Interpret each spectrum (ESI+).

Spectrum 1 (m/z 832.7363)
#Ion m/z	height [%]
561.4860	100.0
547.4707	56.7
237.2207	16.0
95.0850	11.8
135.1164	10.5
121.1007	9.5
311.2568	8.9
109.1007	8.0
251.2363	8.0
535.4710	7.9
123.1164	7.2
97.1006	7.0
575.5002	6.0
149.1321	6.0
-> Level 3: TG 49:3 | C52H94O6 | [M+NH4]+. RT = 27.2 min.
Fragment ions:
95.0850: C7H11+
97.1006: C7H13+
109.1007: C8H13+
121.1007: C9H13+
123.1164: C9H15+
135.1164: C10H15+
149.1321: C11H17+
237.2207: C16H29O+
251.2363: C17H31O+
311.2568: C19H35O3+
535.4710: C34H63O4+
547.4707: C35H63O4+
561.4860: C36H65O4+
575.5002: C37H67O4+

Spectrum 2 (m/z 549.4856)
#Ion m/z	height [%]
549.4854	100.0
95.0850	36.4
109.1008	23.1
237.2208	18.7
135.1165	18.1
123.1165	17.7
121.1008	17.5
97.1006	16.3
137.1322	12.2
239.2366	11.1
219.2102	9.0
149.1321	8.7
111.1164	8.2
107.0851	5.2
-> The ion is C35H65O4+. Class: Glycerolipids. Estimated probability 0.99. RT = 27.4 min.
Fragment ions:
95.0850: C7H11+
97.1006: C7H13+
107.0851: C8H11+
109.1008: C8H13+
111.1164: C8H15+
121.1008: C9H13+
123.1165: C9H15+
135.1165: C10H15+
137.1322: C10H17+
149.1321: C11H17+
219.2102: C16H27+
237.2208: C16H29O+
239.2366: C16H31O+
549.4854: C35H65O4+ (precursor)

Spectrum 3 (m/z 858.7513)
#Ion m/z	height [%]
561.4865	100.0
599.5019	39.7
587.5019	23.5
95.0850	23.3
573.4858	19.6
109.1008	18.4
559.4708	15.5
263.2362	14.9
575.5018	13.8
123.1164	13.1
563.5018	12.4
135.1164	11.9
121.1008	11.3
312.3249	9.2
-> [M+NH4]+ of TG 51:4, C54H96O6 (rule-based lipid annotation). RT = 27.3 min.
Fragment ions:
95.0850: C7H11+
109.1008: C8H13+
121.1008: C9H13+
123.1164: C9H15+
135.1164: C10H15+
263.2362: C18H31O+
312.3249: C20H42NO+
559.4708: C36H63O4+
561.4865: C36H65O4+
563.5018: C36H67O4+
573.4858: C37H65O4+
575.5018: C37H67O4+
587.5019: C38H67O4+
599.5019: C39H67O4+

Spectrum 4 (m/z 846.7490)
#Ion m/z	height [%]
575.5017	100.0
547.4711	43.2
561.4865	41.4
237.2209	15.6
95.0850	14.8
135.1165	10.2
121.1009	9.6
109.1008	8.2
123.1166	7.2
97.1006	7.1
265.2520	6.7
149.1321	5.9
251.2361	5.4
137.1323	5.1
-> Level 3: TG 50:3 | C53H96O6 | [M+NH4]+. RT = 27.3 min.
Fragment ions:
95.0850: C7H11+
97.1006: C7H13+
109.1008: C8H13+
121.1009: C9H13+
123.1166: C9H15+
135.1165: C10H15+
137.1323: C10H17+
149.1321: C11H17+
237.2209: C16H29O+
251.2361: C17H31O+
265.2520: C18H33O+
547.4711: C35H63O4+
561.4865: C36H65O4+
575.5017: C37H67O4+

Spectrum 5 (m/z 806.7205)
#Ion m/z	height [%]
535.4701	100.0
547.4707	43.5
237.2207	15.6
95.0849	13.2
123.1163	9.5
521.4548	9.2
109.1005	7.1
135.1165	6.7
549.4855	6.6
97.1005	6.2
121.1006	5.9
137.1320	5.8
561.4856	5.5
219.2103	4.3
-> triacylglycerol; TG 47:2; C50H92O6; [M+NH4]+. RT = 27.0 min.
Fragment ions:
95.0849: C7H11+
97.1005: C7H13+
109.1005: C8H13+
121.1006: C9H13+
123.1163: C9H15+
135.1165: C10H15+
137.1320: C10H17+
219.2103: C16H27+
237.2207: C16H29O+
521.4548: C33H61O4+
535.4701: C34H63O4+
547.4707: C35H63O4+
549.4855: C35H65O4+
561.4856: C36H65O4+

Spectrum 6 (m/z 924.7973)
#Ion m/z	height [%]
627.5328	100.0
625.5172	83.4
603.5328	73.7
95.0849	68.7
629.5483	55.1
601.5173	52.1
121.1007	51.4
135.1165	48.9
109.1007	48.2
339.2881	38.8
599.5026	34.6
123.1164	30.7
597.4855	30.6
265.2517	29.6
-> Lipid: TG 56:6 (C59H102O6, [M+NH4]+). Only the total of carbons and double bonds is known. RT = 27.7 min.
Fragment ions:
95.0849: C7H11+
109.1007: C8H13+
121.1007: C9H13+
123.1164: C9H15+
135.1165: C10H15+
265.2517: C18H33O+
339.2881: C21H39O3+
597.4855: C39H65O4+
599.5026: C39H67O4+
601.5173: C39H69O4+
603.5328: C39H71O4+
625.5172: C41H69O4+
627.5328: C41H71O4+
629.5483: C41H73O4+

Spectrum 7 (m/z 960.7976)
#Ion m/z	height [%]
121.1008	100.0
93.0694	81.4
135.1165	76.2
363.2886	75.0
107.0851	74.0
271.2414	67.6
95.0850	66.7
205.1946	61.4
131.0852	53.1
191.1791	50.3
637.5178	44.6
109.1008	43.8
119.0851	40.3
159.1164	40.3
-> Level 3: TG 59:9 | C62H102O6 | [M+NH4]+. RT = 27.7 min.
Fragment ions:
93.0694: C7H9+
95.0850: C7H11+
107.0851: C8H11+
109.1008: C8H13+
119.0851: C9H11+
121.1008: C9H13+
131.0852: C10H11+
135.1165: C10H15+
159.1164: C12H15+
191.1791: C14H23+
205.1946: C15H25+
271.2414: C20H31+
363.2886: C23H39O3+
637.5178: C42H69O4+

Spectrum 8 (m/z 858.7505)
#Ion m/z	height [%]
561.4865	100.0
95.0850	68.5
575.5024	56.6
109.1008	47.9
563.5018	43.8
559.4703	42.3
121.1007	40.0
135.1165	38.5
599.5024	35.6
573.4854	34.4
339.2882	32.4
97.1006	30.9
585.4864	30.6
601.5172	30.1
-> Lipid: TG 51:4 (C54H96O6, [M+NH4]+). RT = 27.4 min.
Fragment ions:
95.0850: C7H11+
97.1006: C7H13+
109.1008: C8H13+
121.1007: C9H13+
135.1165: C10H15+
339.2882: C21H39O3+
559.4703: C36H63O4+
561.4865: C36H65O4+
563.5018: C36H67O4+
573.4854: C37H65O4+
575.5024: C37H67O4+
585.4864: C38H65O4+
599.5024: C39H67O4+
601.5172: C39H69O4+

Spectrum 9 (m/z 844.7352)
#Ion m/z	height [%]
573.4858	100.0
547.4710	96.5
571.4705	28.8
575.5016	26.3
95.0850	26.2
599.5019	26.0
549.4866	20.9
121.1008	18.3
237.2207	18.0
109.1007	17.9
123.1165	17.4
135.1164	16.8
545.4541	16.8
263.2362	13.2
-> Level 3: TG 50:4 | C53H94O6 | [M+NH4]+. RT = 27.1 min.
Fragment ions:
95.0850: C7H11+
109.1007: C8H13+
121.1008: C9H13+
123.1165: C9H15+
135.1164: C10H15+
237.2207: C16H29O+
263.2362: C18H31O+
545.4541: C35H61O4+
547.4710: C35H63O4+
549.4866: C35H65O4+
571.4705: C37H63O4+
573.4858: C37H65O4+
575.5016: C37H67O4+
599.5019: C39H67O4+

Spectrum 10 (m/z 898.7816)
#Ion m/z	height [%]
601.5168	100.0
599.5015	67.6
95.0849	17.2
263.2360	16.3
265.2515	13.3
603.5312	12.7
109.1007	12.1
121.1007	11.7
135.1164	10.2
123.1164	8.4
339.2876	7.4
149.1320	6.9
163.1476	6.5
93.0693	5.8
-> Lipid: TG 54:5 (C57H100O6, [M+NH4]+). RT = 27.6 min.
Fragment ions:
93.0693: C7H9+
95.0849: C7H11+
109.1007: C8H13+
121.1007: C9H13+
123.1164: C9H15+
135.1164: C10H15+
149.1320: C11H17+
163.1476: C12H19+
263.2360: C18H31O+
265.2515: C18H33O+
339.2876: C21H39O3+
599.5015: C39H67O4+
601.5168: C39H69O4+
603.5312: C39H71O4+

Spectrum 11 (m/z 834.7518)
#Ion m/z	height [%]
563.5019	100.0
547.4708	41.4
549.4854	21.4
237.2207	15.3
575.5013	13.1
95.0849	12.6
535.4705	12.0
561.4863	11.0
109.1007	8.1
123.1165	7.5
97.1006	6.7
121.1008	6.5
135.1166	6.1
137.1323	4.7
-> Level 3: TG 49:2 | C52H96O6 | [M+NH4]+. RT = 27.5 min.
Fragment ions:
95.0849: C7H11+
97.1006: C7H13+
109.1007: C8H13+
121.1008: C9H13+
123.1165: C9H15+
135.1166: C10H15+
137.1323: C10H17+
237.2207: C16H29O+
535.4705: C34H63O4+
547.4708: C35H63O4+
549.4854: C35H65O4+
561.4863: C36H65O4+
563.5019: C36H67O4+
575.5013: C37H67O4+

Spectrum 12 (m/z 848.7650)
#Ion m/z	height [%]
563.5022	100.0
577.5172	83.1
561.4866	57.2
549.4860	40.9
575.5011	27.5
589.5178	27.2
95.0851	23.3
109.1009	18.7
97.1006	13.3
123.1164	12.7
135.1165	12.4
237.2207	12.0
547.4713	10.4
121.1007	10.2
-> [M+NH4]+ of TG 50:2, C53H98O6 (rule-based lipid annotation). RT = 27.7 min.
Fragment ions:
95.0851: C7H11+
97.1006: C7H13+
109.1009: C8H13+
121.1007: C9H13+
123.1164: C9H15+
135.1165: C10H15+
237.2207: C16H29O+
547.4713: C35H63O4+
549.4860: C35H65O4+
561.4866: C36H65O4+
563.5022: C36H67O4+
575.5011: C37H67O4+
577.5172: C37H69O4+
589.5178: C38H69O4+

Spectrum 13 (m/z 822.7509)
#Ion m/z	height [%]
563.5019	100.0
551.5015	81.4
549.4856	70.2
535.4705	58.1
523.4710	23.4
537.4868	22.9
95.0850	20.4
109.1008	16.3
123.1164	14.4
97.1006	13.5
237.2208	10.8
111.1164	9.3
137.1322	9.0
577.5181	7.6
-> [M+NH4]+ of TG 48:1, C51H96O6 (rule-based lipid annotation). RT = 27.7 min.
Fragment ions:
95.0850: C7H11+
97.1006: C7H13+
109.1008: C8H13+
111.1164: C8H15+
123.1164: C9H15+
137.1322: C10H17+
237.2208: C16H29O+
523.4710: C33H63O4+
535.4705: C34H63O4+
537.4868: C34H65O4+
549.4856: C35H65O4+
551.5015: C35H67O4+
563.5019: C36H67O4+
577.5181: C37H69O4+

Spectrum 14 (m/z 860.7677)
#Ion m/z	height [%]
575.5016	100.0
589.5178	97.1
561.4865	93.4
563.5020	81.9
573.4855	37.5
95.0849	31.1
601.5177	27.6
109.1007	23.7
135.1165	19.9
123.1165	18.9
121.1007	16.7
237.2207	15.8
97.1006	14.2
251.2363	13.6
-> [M+NH4]+ of TG 51:3, C54H98O6 (rule-based lipid annotation). RT = 27.6 min.
Fragment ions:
95.0849: C7H11+
97.1006: C7H13+
109.1007: C8H13+
121.1007: C9H13+
123.1165: C9H15+
135.1165: C10H15+
237.2207: C16H29O+
251.2363: C17H31O+
561.4865: C36H65O4+
563.5020: C36H67O4+
573.4855: C37H65O4+
575.5016: C37H67O4+
589.5178: C38H69O4+
601.5177: C39H69O4+

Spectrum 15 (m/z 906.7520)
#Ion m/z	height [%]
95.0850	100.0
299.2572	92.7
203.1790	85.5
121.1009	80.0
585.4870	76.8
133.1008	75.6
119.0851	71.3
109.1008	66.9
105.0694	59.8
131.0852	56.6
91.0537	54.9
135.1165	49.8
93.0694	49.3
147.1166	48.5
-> Best ion formula, uncertain: C58H100NO6+. RT = 26.9 min.
Fragment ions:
91.0537: C7H7+
93.0694: C7H9+
95.0850: C7H11+
105.0694: C8H9+
109.1008: C8H13+
119.0851: C9H11+
121.1009: C9H13+
131.0852: C10H11+
133.1008: C10H13+
135.1165: C10H15+
147.1166: C11H15+
203.1790: C15H23+
299.2572: C18H35O3+
585.4870: C38H65O4+

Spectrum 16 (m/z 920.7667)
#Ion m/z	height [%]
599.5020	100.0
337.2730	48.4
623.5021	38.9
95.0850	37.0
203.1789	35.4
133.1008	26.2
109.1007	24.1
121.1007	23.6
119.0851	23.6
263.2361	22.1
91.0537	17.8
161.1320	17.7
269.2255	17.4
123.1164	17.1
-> triacylglycerol; TG 56:8; C59H98O6; [M+NH4]+. Sum composition; the individual chains are not resolved. RT = 26.9 min.
Fragment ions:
91.0537: C7H7+
95.0850: C7H11+
109.1007: C8H13+
119.0851: C9H11+
121.1007: C9H13+
123.1164: C9H15+
133.1008: C10H13+
161.1320: C12H17+
203.1789: C15H23+
263.2361: C18H31O+
269.2255: C20H29+
337.2730: C21H37O3+
599.5020: C39H67O4+
623.5021: C41H67O4+

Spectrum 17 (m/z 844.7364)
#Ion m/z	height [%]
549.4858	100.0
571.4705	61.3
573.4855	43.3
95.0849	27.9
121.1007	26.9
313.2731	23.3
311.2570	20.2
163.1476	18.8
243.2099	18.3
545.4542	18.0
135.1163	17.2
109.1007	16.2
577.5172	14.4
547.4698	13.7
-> triacylglycerol; TG 50:4; C53H94O6; [M+NH4]+. Sum composition; the individual chains are not resolved. RT = 27.2 min.
Fragment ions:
95.0849: C7H11+
109.1007: C8H13+
121.1007: C9H13+
135.1163: C10H15+
163.1476: C12H19+
243.2099: C18H27+
311.2570: C19H35O3+
313.2731: C19H37O3+
545.4542: C35H61O4+
547.4698: C35H63O4+
549.4858: C35H65O4+
571.4705: C37H63O4+
573.4855: C37H65O4+
577.5172: C37H69O4+

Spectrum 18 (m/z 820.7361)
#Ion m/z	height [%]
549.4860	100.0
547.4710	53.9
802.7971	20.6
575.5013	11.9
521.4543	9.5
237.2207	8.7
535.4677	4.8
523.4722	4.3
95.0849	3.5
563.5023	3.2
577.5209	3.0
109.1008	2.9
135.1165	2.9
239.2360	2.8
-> [M+NH4]+ of TG 48:2, C51H94O6 (rule-based lipid annotation). RT = 27.7 min.
Fragment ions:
237.2207: C16H29O+
521.4543: C33H61O4+
523.4722: C33H63O4+
547.4710: C35H63O4+
549.4860: C35H65O4+
575.5013: C37H67O4+

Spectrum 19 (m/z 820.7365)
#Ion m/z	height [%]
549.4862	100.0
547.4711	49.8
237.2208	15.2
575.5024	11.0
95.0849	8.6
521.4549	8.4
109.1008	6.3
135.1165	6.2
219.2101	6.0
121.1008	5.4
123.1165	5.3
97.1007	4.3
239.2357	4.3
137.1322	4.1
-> triacylglycerol; TG 48:2; C51H94O6; [M+NH4]+. RT = 27.5 min.
Fragment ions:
95.0849: C7H11+
97.1007: C7H13+
109.1008: C8H13+
121.1008: C9H13+
123.1165: C9H15+
135.1165: C10H15+
137.1322: C10H17+
219.2101: C16H27+
237.2208: C16H29O+
239.2357: C16H31O+
521.4549: C33H61O4+
547.4711: C35H63O4+
549.4862: C35H65O4+
575.5024: C37H67O4+

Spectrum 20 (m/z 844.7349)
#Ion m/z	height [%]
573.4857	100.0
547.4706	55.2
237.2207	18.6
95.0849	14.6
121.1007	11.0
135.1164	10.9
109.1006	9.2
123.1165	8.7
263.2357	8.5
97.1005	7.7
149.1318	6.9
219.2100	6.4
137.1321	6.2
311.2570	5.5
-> [M+NH4]+ of TG 50:4, C53H94O6 (rule-based lipid annotation). RT = 26.9 min.
Fragment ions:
95.0849: C7H11+
97.1005: C7H13+
109.1006: C8H13+
121.1007: C9H13+
123.1165: C9H15+
135.1164: C10H15+
137.1321: C10H17+
149.1318: C11H17+
219.2100: C16H27+
237.2207: C16H29O+
263.2357: C18H31O+
311.2570: C19H35O3+
547.4706: C35H63O4+
573.4857: C37H65O4+

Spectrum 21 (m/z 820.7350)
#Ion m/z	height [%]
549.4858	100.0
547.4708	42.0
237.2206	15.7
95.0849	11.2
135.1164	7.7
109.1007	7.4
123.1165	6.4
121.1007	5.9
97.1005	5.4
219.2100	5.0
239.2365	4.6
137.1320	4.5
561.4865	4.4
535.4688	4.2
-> [M+NH4]+ of TG 48:2, C51H94O6 (rule-based lipid annotation). RT = 27.4 min.
Fragment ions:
95.0849: C7H11+
97.1005: C7H13+
109.1007: C8H13+
121.1007: C9H13+
123.1165: C9H15+
135.1164: C10H15+
137.1320: C10H17+
219.2100: C16H27+
237.2206: C16H29O+
239.2365: C16H31O+
535.4688: C34H63O4+
547.4708: C35H63O4+
549.4858: C35H65O4+
561.4865: C36H65O4+

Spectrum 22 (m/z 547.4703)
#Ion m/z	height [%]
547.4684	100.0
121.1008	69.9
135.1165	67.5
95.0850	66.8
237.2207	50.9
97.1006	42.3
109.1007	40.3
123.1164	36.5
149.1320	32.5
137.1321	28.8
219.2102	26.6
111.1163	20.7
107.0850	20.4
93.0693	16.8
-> The ion is C35H63O4+. Class: Glycerolipids. Estimated probability 0.97. RT = 27.0 min.
Fragment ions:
93.0693: C7H9+
95.0850: C7H11+
97.1006: C7H13+
107.0850: C8H11+
109.1007: C8H13+
111.1163: C8H15+
121.1008: C9H13+
123.1164: C9H15+
135.1165: C10H15+
137.1321: C10H17+
149.1320: C11H17+
219.2102: C16H27+
237.2207: C16H29O+
547.4684: C35H63O4+ (precursor)

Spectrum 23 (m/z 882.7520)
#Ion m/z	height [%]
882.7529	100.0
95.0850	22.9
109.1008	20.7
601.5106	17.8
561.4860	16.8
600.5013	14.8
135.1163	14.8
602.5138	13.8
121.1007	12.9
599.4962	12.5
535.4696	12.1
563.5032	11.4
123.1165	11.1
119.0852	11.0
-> The ion is C56H100NO6+. Class: Glycerolipids. Estimated probability 0.99. RT = 27.1 min.
Fragment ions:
95.0850: C7H11+
109.1008: C8H13+
119.0852: C9H11+
121.1007: C9H13+
123.1165: C9H15+
135.1163: C10H15+
535.4696: C34H63O4+
561.4860: C36H65O4+
563.5032: C36H67O4+
602.5138: C38H68NO4+
882.7529: C56H100NO6+ (precursor)

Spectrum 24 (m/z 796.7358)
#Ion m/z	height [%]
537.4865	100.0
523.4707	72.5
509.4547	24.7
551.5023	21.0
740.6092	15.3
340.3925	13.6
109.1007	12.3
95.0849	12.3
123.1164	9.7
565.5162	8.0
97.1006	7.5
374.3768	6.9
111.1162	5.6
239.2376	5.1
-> [M+NH4]+ of TG 46:0, C49H94O6 (rule-based lipid annotation). RT = 27.7 min.
Fragment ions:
95.0849: C7H11+
97.1006: C7H13+
109.1007: C8H13+
111.1162: C8H15+
123.1164: C9H15+
340.3925: C23H50N+
374.3768: C26H48N+
509.4547: C32H61O4+
523.4707: C33H63O4+
537.4865: C34H65O4+
551.5023: C35H67O4+
565.5162: C36H69O4+

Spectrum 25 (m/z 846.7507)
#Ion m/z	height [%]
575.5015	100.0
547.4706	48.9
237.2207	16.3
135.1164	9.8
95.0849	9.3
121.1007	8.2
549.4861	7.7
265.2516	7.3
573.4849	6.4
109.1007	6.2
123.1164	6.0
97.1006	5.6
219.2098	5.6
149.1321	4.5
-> [M+NH4]+ of TG 50:3, C53H96O6 (rule-based lipid annotation). RT = 27.4 min.
Fragment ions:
95.0849: C7H11+
97.1006: C7H13+
109.1007: C8H13+
121.1007: C9H13+
123.1164: C9H15+
135.1164: C10H15+
149.1321: C11H17+
219.2098: C16H27+
237.2207: C16H29O+
265.2516: C18H33O+
547.4706: C35H63O4+
549.4861: C35H65O4+
573.4849: C37H65O4+
575.5015: C37H67O4+

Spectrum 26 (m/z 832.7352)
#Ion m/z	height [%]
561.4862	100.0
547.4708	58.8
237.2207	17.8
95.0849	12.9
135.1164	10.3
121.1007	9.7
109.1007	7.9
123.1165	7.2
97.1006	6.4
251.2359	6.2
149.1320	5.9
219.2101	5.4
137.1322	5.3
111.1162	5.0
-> Level 3: TG 49:3 | C52H94O6 | [M+NH4]+. Sum composition; the individual chains are not resolved. RT = 27.0 min.
Fragment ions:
95.0849: C7H11+
97.1006: C7H13+
109.1007: C8H13+
111.1162: C8H15+
121.1007: C9H13+
123.1165: C9H15+
135.1164: C10H15+
137.1322: C10H17+
149.1320: C11H17+
219.2101: C16H27+
237.2207: C16H29O+
251.2359: C17H31O+
547.4708: C35H63O4+
561.4862: C36H65O4+

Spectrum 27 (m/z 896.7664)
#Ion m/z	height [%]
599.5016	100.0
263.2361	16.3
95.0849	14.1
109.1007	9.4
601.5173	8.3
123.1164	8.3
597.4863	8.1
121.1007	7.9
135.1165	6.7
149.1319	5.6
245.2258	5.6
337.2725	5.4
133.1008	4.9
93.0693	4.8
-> Level 3: TG 54:6 | C57H98O6 | [M+NH4]+. Sum composition; the individual chains are not resolved. RT = 27.2 min.
Fragment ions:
93.0693: C7H9+
95.0849: C7H11+
109.1007: C8H13+
121.1007: C9H13+
123.1164: C9H15+
133.1008: C10H13+
135.1165: C10H15+
149.1319: C11H17+
245.2258: C18H29+
263.2361: C18H31O+
337.2725: C21H37O3+
597.4863: C39H65O4+
599.5016: C39H67O4+
601.5173: C39H69O4+

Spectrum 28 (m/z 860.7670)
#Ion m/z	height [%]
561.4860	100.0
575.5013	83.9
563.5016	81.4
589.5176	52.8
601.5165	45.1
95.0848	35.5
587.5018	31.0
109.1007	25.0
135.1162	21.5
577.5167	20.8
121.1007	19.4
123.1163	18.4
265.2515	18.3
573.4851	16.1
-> Level 3: TG 51:3 | C54H98O6 | [M+NH4]+. RT = 27.8 min.
Fragment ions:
95.0848: C7H11+
109.1007: C8H13+
121.1007: C9H13+
123.1163: C9H15+
135.1162: C10H15+
265.2515: C18H33O+
561.4860: C36H65O4+
563.5016: C36H67O4+
573.4851: C37H65O4+
575.5013: C37H67O4+
577.5167: C37H69O4+
587.5018: C38H67O4+
589.5176: C38H69O4+
601.5165: C39H69O4+

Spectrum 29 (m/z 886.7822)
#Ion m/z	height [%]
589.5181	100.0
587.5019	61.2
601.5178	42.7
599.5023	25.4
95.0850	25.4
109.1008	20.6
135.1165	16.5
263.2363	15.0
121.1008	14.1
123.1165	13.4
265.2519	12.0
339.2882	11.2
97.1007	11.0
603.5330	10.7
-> Level 3: TG 53:4 | C56H100O6 | [M+NH4]+. RT = 27.7 min.
Fragment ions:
95.0850: C7H11+
97.1007: C7H13+
109.1008: C8H13+
121.1008: C9H13+
123.1165: C9H15+
135.1165: C10H15+
263.2363: C18H31O+
265.2519: C18H33O+
339.2882: C21H39O3+
587.5019: C38H67O4+
589.5181: C38H69O4+
599.5023: C39H67O4+
601.5178: C39H69O4+
603.5330: C39H71O4+

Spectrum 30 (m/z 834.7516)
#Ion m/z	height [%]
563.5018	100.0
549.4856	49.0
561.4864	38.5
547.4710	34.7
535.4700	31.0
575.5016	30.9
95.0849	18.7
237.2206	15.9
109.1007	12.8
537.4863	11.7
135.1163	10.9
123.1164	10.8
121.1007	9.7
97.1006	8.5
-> triacylglycerol; TG 49:2; C52H96O6; [M+NH4]+. RT = 27.7 min.
Fragment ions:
95.0849: C7H11+
97.1006: C7H13+
109.1007: C8H13+
121.1007: C9H13+
123.1164: C9H15+
135.1163: C10H15+
237.2206: C16H29O+
535.4700: C34H63O4+
537.4863: C34H65O4+
547.4710: C35H63O4+
549.4856: C35H65O4+
561.4864: C36H65O4+
563.5018: C36H67O4+
575.5016: C37H67O4+

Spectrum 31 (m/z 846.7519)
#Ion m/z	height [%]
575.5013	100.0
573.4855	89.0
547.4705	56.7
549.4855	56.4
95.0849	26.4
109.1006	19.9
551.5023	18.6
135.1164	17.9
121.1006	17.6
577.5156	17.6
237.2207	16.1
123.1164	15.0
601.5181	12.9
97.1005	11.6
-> triacylglycerol; TG 50:3; C53H96O6; [M+NH4]+. RT = 27.6 min.
Fragment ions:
95.0849: C7H11+
97.1005: C7H13+
109.1006: C8H13+
121.1006: C9H13+
123.1164: C9H15+
135.1164: C10H15+
237.2207: C16H29O+
547.4705: C35H63O4+
549.4855: C35H65O4+
551.5023: C35H67O4+
573.4855: C37H65O4+
575.5013: C37H67O4+
577.5156: C37H69O4+
601.5181: C39H69O4+

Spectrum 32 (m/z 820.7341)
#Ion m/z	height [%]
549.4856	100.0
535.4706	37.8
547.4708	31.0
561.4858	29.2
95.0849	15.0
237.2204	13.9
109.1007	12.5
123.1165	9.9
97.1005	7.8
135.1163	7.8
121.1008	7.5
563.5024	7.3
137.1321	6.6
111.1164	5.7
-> triacylglycerol; TG 48:2; C51H94O6; [M+NH4]+. RT = 27.2 min.
Fragment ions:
95.0849: C7H11+
97.1005: C7H13+
109.1007: C8H13+
111.1164: C8H15+
121.1008: C9H13+
123.1165: C9H15+
135.1163: C10H15+
137.1321: C10H17+
237.2204: C16H29O+
535.4706: C34H63O4+
547.4708: C35H63O4+
549.4856: C35H65O4+
561.4858: C36H65O4+
563.5024: C36H67O4+

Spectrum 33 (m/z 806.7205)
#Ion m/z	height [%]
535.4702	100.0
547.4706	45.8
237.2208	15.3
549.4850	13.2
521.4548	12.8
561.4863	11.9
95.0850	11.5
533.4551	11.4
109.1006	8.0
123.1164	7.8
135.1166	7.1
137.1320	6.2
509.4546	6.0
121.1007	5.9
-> triacylglycerol; TG 47:2; C50H92O6; [M+NH4]+. RT = 27.1 min.
Fragment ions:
95.0850: C7H11+
109.1006: C8H13+
121.1007: C9H13+
123.1164: C9H15+
135.1166: C10H15+
137.1320: C10H17+
237.2208: C16H29O+
509.4546: C32H61O4+
521.4548: C33H61O4+
533.4551: C34H61O4+
535.4702: C34H63O4+
547.4706: C35H63O4+
549.4850: C35H65O4+
561.4863: C36H65O4+

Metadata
Source given for the study: soil microbial community
Mass spectrometer: LTQ Orbitrap Velos Pro
Sample: method: LC-MS/MS positive mode, reversed-phase lipidomics; material: arid grassland soil; treatment: rewetting with water to 19% gravimetric water; time: 90 min after wet-up
Title: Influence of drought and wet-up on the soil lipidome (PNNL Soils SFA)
